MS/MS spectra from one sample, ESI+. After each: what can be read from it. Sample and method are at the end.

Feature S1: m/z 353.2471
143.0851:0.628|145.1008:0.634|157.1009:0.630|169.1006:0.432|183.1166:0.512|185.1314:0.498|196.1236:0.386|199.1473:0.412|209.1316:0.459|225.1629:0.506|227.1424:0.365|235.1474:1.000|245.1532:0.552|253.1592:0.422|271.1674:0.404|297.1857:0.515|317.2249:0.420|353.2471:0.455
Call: Ion formula C24H33O2+; adduct and structure open. Class: Steroids and steroid derivatives. Confidence 1.00. Retention 287 s.
Assigned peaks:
143.0851 = C11H11+
145.1008 = C11H13+
157.1009 = C12H13+
169.1006 = C13H13+
183.1166 = C14H15+
185.1314 = C14H17+
196.1236 = C15H16+•
199.1473 = C15H19+
209.1316 = C16H17+
225.1629 = C17H21+
227.1424 = C16H19O+
235.1474 = C18H19+
245.1532 = C16H21O2+
317.2249 = C24H29+ loss of 2 H2O
353.2471 = precursor

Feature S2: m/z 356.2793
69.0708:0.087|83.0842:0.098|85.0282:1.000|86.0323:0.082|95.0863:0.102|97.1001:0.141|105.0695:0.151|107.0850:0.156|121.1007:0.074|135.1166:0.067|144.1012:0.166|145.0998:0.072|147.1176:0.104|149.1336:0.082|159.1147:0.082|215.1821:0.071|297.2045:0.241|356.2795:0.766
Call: Fragments are those of a acylcarnitine. Mass fits CAR 13:1, C20H37NO4, as [M+H]+. Retention 325 s.
Assigned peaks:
85.0282 = C4H5O2+
97.1001 = C7H13+
105.0695 = C8H9+
107.0850 = C8H11+
121.1007 = C9H13+
135.1166 = C10H15+
144.1012 = C7H14NO2+
145.0998 = C11H13+
297.2045 = C17H29O4+ loss of C3H9N
356.2795 = precursor

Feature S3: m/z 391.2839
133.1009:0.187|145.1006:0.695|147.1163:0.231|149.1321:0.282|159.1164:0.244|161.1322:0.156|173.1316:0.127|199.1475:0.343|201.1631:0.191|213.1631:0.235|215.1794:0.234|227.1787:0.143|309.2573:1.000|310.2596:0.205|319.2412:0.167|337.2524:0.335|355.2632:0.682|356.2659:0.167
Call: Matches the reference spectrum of 12-Ketolithocholic acid. Formula C24H38O4, ion [M+H]+, structure CC(CCC(=O)O)C1CCC2C3CCC4CC(O)CCC4(C)C3CC(=O)C12C. Class: Steroids and steroid derivatives. Retention 334 s.
Assigned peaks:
133.1009 = C10H13+
145.1006 = C11H13+
147.1163 = C11H15+
149.1321 = C11H17+
159.1164 = C12H15+
161.1322 = C12H17+
173.1316 = C13H17+
199.1475 = C15H19+
201.1631 = C15H21+
213.1631 = C16H21+
215.1794 = C16H23+
227.1787 = C17H23+
309.2573 = C23H33+ loss of CH6O4
319.2412 = C24H31+ loss of H8O4
337.2524 = C24H33O+ loss of 3 H2O
355.2632 = C24H35O2+ loss of 2 H2O

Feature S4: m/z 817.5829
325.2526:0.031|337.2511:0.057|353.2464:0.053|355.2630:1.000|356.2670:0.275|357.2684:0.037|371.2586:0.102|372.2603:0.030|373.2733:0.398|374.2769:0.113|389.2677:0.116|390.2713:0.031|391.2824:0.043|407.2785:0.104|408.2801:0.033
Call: Ion formula C48H81O10+; adduct and structure open. Class: Steroids and steroid derivatives. Confidence 1.00. Retention 272 s.
Assigned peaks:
337.2511 = C24H33O+
353.2464 = C24H33O2+
355.2630 = C24H35O2+
373.2733 = C24H37O3+
389.2677 = C24H37O4+
391.2824 = C24H39O4+
407.2785 = C24H39O5+
Structure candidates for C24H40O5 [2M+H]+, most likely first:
cholic acid, CC(CCC(=O)O)C1CCC2C3C(O)CC4CC(O)CCC4(C)C3CC(O)C12C 0.30
other 0.70

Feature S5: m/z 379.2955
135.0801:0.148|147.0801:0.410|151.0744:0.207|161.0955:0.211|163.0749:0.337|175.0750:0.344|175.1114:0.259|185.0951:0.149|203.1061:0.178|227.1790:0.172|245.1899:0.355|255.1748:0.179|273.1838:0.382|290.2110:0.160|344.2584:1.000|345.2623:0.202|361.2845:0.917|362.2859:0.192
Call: C22H39N2O3+; most likely C22H38N2O3 as [M+H]+. No structure assigned. Confidence 0.77. Retention 284 s.
Assigned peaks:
135.0801 = C9H11O+
147.0801 = C10H11O+
151.0744 = C9H11O2+
161.0955 = C11H13O+
163.0749 = C10H11O2+
175.0750 = C11H11O2+
175.1114 = C12H15O+
185.0951 = C13H13O+
203.1061 = C13H15O2+
245.1899 = C17H25O+
290.2110 = C18H28NO2+ loss of C4H11NO
344.2584 = C22H34NO2+ loss of H2O + NH3
361.2845 = C22H37N2O2+ loss of H2O

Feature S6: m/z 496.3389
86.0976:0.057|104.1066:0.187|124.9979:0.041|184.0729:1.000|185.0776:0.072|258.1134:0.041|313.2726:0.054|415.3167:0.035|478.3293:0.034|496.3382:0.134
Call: Fragments are those of a lysophosphatidylcholine. Mass fits LPC 16:0, C24H50NO7P, as [M+H]+. Retention 387 s.
Assigned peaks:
104.1066 = C5H14NO+
184.0729 = C5H15NO4P+
313.2726 = C19H37O3+
496.3382 = precursor

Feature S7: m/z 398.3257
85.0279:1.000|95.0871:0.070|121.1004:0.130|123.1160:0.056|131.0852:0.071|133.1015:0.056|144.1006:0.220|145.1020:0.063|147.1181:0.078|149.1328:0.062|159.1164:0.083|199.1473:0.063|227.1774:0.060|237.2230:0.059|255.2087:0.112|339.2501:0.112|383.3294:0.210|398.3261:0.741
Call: CAR 16:1, C23H43NO4, [M+H]+; acylcarnitine by its class-specific fragments. Retention 372 s.
Assigned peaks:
85.0279 = C4H5O2+
121.1004 = C9H13+
123.1160 = C9H15+
131.0852 = C10H11+
133.1015 = C10H13+
144.1006 = C7H14NO2+
149.1328 = C11H17+
159.1164 = C12H15+
199.1473 = C15H19+
398.3261 = precursor

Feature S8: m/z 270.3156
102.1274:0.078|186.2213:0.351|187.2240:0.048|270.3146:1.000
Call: Ion formula C18H40N+; adduct and structure open. Class: Organonitrogen compounds. Confidence 1.00. Retention 356 s.
Assigned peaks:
102.1274 = C6H16N+
186.2213 = C12H28N+ loss of C6H12
270.3146 = precursor

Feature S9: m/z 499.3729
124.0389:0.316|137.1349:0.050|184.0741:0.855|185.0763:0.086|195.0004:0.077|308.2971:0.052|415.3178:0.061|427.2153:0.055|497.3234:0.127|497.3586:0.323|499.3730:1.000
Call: Unknown. Retention 380 s.

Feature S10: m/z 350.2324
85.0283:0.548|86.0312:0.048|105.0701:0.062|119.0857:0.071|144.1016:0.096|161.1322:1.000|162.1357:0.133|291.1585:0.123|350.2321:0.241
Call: Ion formula C20H32NO4+; adduct and structure open. Confidence 1.00. Retention 276 s.
Assigned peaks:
85.0283 = C4H5O2+
105.0701 = C8H9+
119.0857 = C9H11+
144.1016 = C7H14NO2+
161.1322 = C12H17+
291.1585 = C17H23O4+ loss of C3H9N
350.2321 = precursor

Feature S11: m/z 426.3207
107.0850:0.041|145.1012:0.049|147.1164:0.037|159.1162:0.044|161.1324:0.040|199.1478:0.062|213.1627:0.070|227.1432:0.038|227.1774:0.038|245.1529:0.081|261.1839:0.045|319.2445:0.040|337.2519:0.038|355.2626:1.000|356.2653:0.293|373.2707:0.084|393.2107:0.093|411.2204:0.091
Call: [M+NH4]+ of C24H40O5. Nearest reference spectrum cholic acid, C12CC(O)CCC1(C)C1CC(O)C3(C)C(C(C)CCC(=O)O)CCC3C1C(O)C2; the fit is partial, so an isomer is as likely. Compound class: Steroids and steroid derivatives. Retention 312 s.
Assigned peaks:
107.0850 = C8H11+
145.1012 = C11H13+
147.1164 = C11H15+
159.1162 = C12H15+
161.1324 = C12H17+
199.1478 = C15H19+
213.1627 = C16H21+
227.1432 = C16H19O+
337.2519 = C24H33O+ loss of H11NO4
355.2626 = C24H35O2+ loss of H9NO3

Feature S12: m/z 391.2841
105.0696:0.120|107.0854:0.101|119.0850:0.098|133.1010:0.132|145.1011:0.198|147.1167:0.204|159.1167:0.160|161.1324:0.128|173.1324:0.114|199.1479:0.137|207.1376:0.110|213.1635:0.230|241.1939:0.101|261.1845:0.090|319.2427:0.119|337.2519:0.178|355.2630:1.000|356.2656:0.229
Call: Neutral formula C24H40O5 ([M+H-H2O]+); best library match cholic acid, SMILES C12C(O)CC3CC(O)CCC3(C)C1CC(O)C1(C)C(C(C)CCC(=O)O)CCC21. Could also be 3a,4b,7a-trihydroxy-5b-cholanoic acid (CC(CCC(=O)O)C1CCC2C3C(O)CC4C(O)C(O)CCC4(C)C3CCC12C). Retention 271 s.
Assigned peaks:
105.0696 = C8H9+
107.0854 = C8H11+
119.0850 = C9H11+
133.1010 = C10H13+
145.1011 = C11H13+
147.1167 = C11H15+
159.1167 = C12H15+
161.1324 = C12H17+
173.1324 = C13H17+
199.1479 = C15H19+
207.1376 = C13H19O2+
213.1635 = C16H21+
241.1939 = C18H25+
261.1845 = C17H25O2+
337.2519 = C24H33O+ loss of 3 H2O
355.2630 = C24H35O2+ loss of 2 H2O

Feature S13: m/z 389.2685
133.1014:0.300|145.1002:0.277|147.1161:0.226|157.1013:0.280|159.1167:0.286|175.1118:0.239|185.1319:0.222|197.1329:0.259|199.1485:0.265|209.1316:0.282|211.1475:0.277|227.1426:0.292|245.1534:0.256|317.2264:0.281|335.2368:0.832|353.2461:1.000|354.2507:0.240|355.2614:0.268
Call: Ion formula C24H37O4+; adduct and structure open. Class: Steroids and steroid derivatives. Confidence 1.00. Retention 287 s.
Assigned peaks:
133.1014 = C10H13+
145.1002 = C11H13+
147.1161 = C11H15+
157.1013 = C12H13+
159.1167 = C12H15+
175.1118 = C12H15O+
185.1319 = C14H17+
197.1329 = C15H17+
199.1485 = C15H19+
209.1316 = C16H17+
211.1475 = C16H19+
227.1426 = C16H19O+
245.1534 = C16H21O2+
317.2264 = C24H29+ loss of H8O4
335.2368 = C24H31O+ loss of 3 H2O
353.2461 = C24H33O2+ loss of 2 H2O
Structure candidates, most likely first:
3-Dehydrocholic acid, CC(CCC(=O)O)C1CCC2C3C(O)CC4CC(=O)CCC4(C)C3CC(O)C12C as [M+H-H2O]+ 0.15
3,12-Diketocholanic acid, CC(CCC(=O)O)C1CCC2C3CCC4CC(=O)CCC4(C)C3CC(=O)C12C as [M+H]+ 0.07
CC(CCC(=O)O)C1CCC2C3C(O)CC4(O)CC(O)CCC4(C)C3CC(O)C12C as [M+H-2H2O]+ 0.05
CC(CCC(=O)O)C1CCC2C3C(O)C(O)C4CC(O)CCC4(C)C3CC(O)C12C as [M+H-2H2O]+ 0.04
1beta-Hydroxycholic acid, CC(CCC(=O)O)C1CCC2C3C(O)CC4CC(O)CC(O)C4(C)C3CC(O)C12C as [M+H-2H2O]+ 0.04
other 0.65

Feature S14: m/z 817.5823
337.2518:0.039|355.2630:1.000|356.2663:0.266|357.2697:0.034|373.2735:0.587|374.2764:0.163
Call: Ion formula C48H81O10+; adduct and structure open. Confidence 1.00. Retention 309 s.
Assigned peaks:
355.2630 = C24H35O2+
373.2735 = C24H37O3+
Structure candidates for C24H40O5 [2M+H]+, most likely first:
cholic acid, CC(CCC(=O)O)C1CCC2C3C(O)CC4CC(O)CCC4(C)C3CC(O)C12C 0.30
other 0.70

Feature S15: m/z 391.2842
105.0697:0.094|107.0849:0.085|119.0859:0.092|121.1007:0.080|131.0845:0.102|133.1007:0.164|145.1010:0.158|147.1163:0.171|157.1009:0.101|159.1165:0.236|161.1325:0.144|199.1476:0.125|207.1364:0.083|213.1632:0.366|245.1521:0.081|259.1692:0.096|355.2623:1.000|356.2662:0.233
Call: C24H40O5, seen as [M+H-H2O]+. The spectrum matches cholic acid, CC(CCC(=O)O)C1CCC2C3C(O)CC4CC(O)CCC4(C)C3CC(O)C12C (MSI level 2). The spectrum does not separate it from Cygnocholic acid (CC(CCC(=O)O)C1CC(O)C2C3C(O)CC4CC(O)CCC4(C)C3CCC12C). (Lipids and lipid-like molecules / Steroids and steroid derivatives). Retention 309 s.
Assigned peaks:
105.0697 = C8H9+
107.0849 = C8H11+
119.0859 = C9H11+
121.1007 = C9H13+
131.0845 = C10H11+
133.1007 = C10H13+
145.1010 = C11H13+
147.1163 = C11H15+
157.1009 = C12H13+
159.1165 = C12H15+
161.1325 = C12H17+
199.1476 = C15H19+
207.1364 = C13H19O2+
213.1632 = C16H21+
245.1521 = C16H21O2+
259.1692 = C17H23O2+
355.2623 = C24H35O2+ loss of 2 H2O

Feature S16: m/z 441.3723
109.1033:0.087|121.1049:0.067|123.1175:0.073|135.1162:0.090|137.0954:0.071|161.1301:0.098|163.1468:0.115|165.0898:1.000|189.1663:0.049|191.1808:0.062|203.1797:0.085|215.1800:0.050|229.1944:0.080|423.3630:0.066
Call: Ion formula C30H49O2+; adduct and structure open. Confidence 0.99. Retention 435 s.
Assigned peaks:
123.1175 = C9H15+
135.1162 = C10H15+
137.0954 = C9H13O+
163.1468 = C12H19+
165.0898 = C10H13O2+
203.1797 = C15H23+
229.1944 = C17H25+

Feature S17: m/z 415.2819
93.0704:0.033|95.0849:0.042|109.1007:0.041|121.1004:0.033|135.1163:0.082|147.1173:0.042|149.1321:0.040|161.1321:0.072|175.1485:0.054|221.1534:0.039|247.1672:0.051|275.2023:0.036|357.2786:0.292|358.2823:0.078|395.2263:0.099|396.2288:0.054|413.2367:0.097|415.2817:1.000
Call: ChenoDeoxyCholic acid, CC(CCC(=O)O)C1CCC2C3C(O)CC4CC(O)CCC4(C)C3CCC12C or a close isomer (C24H40O4, [M+Na]+). Class: Steroids and steroid derivatives. Confidence 0.94. Retention 351 s.
Assigned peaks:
93.0704 = C7H9+
95.0849 = C7H11+
109.1007 = C8H13+
121.1004 = C9H13+
135.1163 = C10H15+
147.1173 = C11H15+
149.1321 = C11H17+
161.1321 = C12H17+
175.1485 = C13H19+
221.1534 = C14H21O2+
357.2786 = C24H37O2+ loss of H3NaO2
415.2817 = precursor
Structure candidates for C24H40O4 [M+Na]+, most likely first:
Deoxycholic acid, CC(CCC(=O)O)C1CCC2C3CCC4CC(O)CCC4(C)C3CC(O)C12C 0.30
ChenoDeoxyCholic acid, CC(CCC(=O)O)C1CCC2C3C(O)CC4CC(O)CCC4(C)C3CCC12C 0.06
CC(CCC(=O)O)C1CCC2C3CCC4CC(O)CCC4(C)C3C(O)CC12C 0.05
Hyodeoxycholic acid, CC(CCC(=O)O)C1CCC2C3CC(O)C4CC(O)CCC4(C)C3CCC12C 0.03
other 0.56

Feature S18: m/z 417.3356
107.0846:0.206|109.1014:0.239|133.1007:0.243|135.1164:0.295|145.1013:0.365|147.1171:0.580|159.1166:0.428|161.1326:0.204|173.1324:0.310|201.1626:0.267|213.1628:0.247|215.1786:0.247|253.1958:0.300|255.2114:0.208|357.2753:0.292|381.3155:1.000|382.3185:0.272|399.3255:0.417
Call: Ion formula C27H45O3+; adduct and structure open. Class: Steroids and steroid derivatives. May be an in-source fragment. Confidence 1.00. Retention 317 s.
Assigned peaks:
107.0846 = C8H11+
109.1014 = C8H13+
133.1007 = C10H13+
135.1164 = C10H15+
145.1013 = C11H13+
147.1171 = C11H15+
159.1166 = C12H15+
161.1326 = C12H17+
173.1324 = C13H17+
201.1626 = C15H21+
213.1628 = C16H21+
215.1786 = C16H23+
381.3155 = C27H41O+ loss of 2 H2O
399.3255 = C27H43O2+ loss of H2O

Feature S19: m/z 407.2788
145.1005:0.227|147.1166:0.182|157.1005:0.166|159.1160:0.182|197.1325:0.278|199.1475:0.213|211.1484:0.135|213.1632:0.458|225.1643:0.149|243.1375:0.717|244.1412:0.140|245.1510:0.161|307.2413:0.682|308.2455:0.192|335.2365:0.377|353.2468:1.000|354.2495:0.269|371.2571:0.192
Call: Level 2: 3-alpha-7-beta-12-keto | C24H38O5 | [M+H]+ | C12CC(=O)C3(C)C(C(C)CCC(=O)O)CCC3C1C(O)CC1CC(O)CCC12C. Retention 292 s.
Assigned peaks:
145.1005 = C11H13+
147.1166 = C11H15+
157.1005 = C12H13+
159.1160 = C12H15+
197.1325 = C15H17+
199.1475 = C15H19+
211.1484 = C16H19+
213.1632 = C16H21+
307.2413 = C23H31+
335.2365 = C24H31O+ loss of H8O4
353.2468 = C24H33O2+ loss of 3 H2O
371.2571 = C24H35O3+ loss of 2 H2O

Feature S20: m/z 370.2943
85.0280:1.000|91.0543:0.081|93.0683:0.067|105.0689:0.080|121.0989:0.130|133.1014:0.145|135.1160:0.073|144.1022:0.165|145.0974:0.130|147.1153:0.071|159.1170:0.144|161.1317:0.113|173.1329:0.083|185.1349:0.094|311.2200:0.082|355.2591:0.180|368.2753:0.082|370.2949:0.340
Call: Lipid: CAR 14:1 (C21H39NO4, [M+H]+). Retention 342 s.
Assigned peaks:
85.0280 = C4H5O2+
91.0543 = C7H7+
105.0689 = C8H9+
133.1014 = C10H13+
135.1160 = C10H15+
144.1022 = C7H14NO2+
159.1170 = C12H15+
161.1317 = C12H17+
173.1329 = C13H17+
311.2200 = C18H31O4+ loss of C3H9N
370.2949 = precursor

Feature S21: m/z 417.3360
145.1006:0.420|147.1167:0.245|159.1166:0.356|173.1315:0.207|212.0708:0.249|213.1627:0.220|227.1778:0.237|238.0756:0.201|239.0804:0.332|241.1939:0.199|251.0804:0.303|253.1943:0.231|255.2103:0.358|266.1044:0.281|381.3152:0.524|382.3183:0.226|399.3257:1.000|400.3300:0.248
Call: Ion formula C27H45O3+; adduct and structure open. Class: Steroids and steroid derivatives. May be an in-source fragment. Confidence 1.00. Retention 315 s.
Assigned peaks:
145.1006 = C11H13+
147.1167 = C11H15+
159.1166 = C12H15+
173.1315 = C13H17+
213.1627 = C16H21+
227.1778 = C17H23+
241.1939 = C18H25+
255.2103 = C19H27+
381.3152 = C27H41O+ loss of 2 H2O
399.3257 = C27H43O2+ loss of H2O

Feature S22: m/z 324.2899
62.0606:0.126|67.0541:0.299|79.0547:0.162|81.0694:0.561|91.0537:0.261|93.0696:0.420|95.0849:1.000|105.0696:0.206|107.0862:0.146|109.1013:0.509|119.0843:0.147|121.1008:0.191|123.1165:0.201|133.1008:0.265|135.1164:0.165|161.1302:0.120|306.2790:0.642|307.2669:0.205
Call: Ion formula C20H38NO2+; adduct and structure open. Confidence 1.00. Retention 423 s.
Assigned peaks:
62.0606 = C2H8NO+
67.0541 = C5H7+
79.0547 = C6H7+
81.0694 = C6H9+
91.0537 = C7H7+
93.0696 = C7H9+
95.0849 = C7H11+
105.0696 = C8H9+
107.0862 = C8H11+
109.1013 = C8H13+
119.0843 = C9H11+
121.1008 = C9H13+
123.1165 = C9H15+
133.1008 = C10H13+
135.1164 = C10H15+
306.2790 = C20H36NO+ loss of H2O

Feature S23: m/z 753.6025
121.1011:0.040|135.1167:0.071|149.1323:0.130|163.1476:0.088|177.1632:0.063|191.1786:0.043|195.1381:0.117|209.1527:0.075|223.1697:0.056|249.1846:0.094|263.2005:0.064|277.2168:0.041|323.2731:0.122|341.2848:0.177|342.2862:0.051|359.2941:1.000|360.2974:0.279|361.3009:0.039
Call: Ion formula C48H81O6+; adduct and structure open. Class: Steroids and steroid derivatives. Confidence 1.00. Retention 408 s.
Assigned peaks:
135.1167 = C10H15+
149.1323 = C11H17+
163.1476 = C12H19+
177.1632 = C13H21+
191.1786 = C14H23+
195.1381 = C12H19O2+
209.1527 = C13H21O2+
249.1846 = C16H25O2+
263.2005 = C17H27O2+
323.2731 = C24H35+
359.2941 = C24H39O2+

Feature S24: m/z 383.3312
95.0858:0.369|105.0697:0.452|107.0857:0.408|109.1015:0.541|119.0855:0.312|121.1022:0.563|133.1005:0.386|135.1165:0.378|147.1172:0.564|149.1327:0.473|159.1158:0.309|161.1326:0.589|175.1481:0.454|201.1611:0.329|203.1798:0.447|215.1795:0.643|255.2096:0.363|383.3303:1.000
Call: Ion formula C27H43O+; adduct and structure open. Class: Steroids and steroid derivatives. Confidence 1.00. Retention 357 s.
Assigned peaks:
95.0858 = C7H11+
105.0697 = C8H9+
107.0857 = C8H11+
109.1015 = C8H13+
119.0855 = C9H11+
133.1005 = C10H13+
135.1165 = C10H15+
147.1172 = C11H15+
149.1327 = C11H17+
159.1158 = C12H15+
161.1326 = C12H17+
175.1481 = C13H19+
203.1798 = C15H23+
215.1795 = C16H23+
255.2096 = C19H27+
383.3303 = precursor
Structure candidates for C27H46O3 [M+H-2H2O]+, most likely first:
Dihydroxycholesterol, CC(CCCC(C)C1CCC2C3CC=C4CC(O)CCC4(C)C3CCC12C)C(O)O 0.06
CC(CCCC(C)C1CCC2C3CC=C4CC(O)CCC4(C)C3CCC12C)COO 0.04
other 0.90

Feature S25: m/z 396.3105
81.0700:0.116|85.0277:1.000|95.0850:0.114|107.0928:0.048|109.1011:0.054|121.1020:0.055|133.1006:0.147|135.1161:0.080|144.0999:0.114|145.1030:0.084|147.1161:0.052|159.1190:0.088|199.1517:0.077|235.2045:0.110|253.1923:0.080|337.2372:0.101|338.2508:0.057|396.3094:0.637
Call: Ion formula C23H42NO4+; adduct and structure open. Confidence 1.00. Retention 365 s.
Assigned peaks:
81.0700 = C6H9+
85.0277 = C4H5O2+
95.0850 = C7H11+
109.1011 = C8H13+
133.1006 = C10H13+
135.1161 = C10H15+
147.1161 = C11H15+
235.2045 = C16H27O+
337.2372 = C20H33O4+ loss of C3H9N
396.3094 = precursor

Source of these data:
Sample origin: Homo sapiens
Instrument: maXis
Preparation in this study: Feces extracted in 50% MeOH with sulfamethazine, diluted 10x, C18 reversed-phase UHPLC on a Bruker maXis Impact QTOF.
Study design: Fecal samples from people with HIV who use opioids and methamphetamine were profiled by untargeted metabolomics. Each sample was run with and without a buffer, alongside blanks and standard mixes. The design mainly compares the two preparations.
Run details: extract: 50% methanol; treatment: with buffer; method: C18 RP-UHPLC, Bruker maXis Impact; material: feces; clinical group: HIV infection with opioid and methamphetamine addiction
Study: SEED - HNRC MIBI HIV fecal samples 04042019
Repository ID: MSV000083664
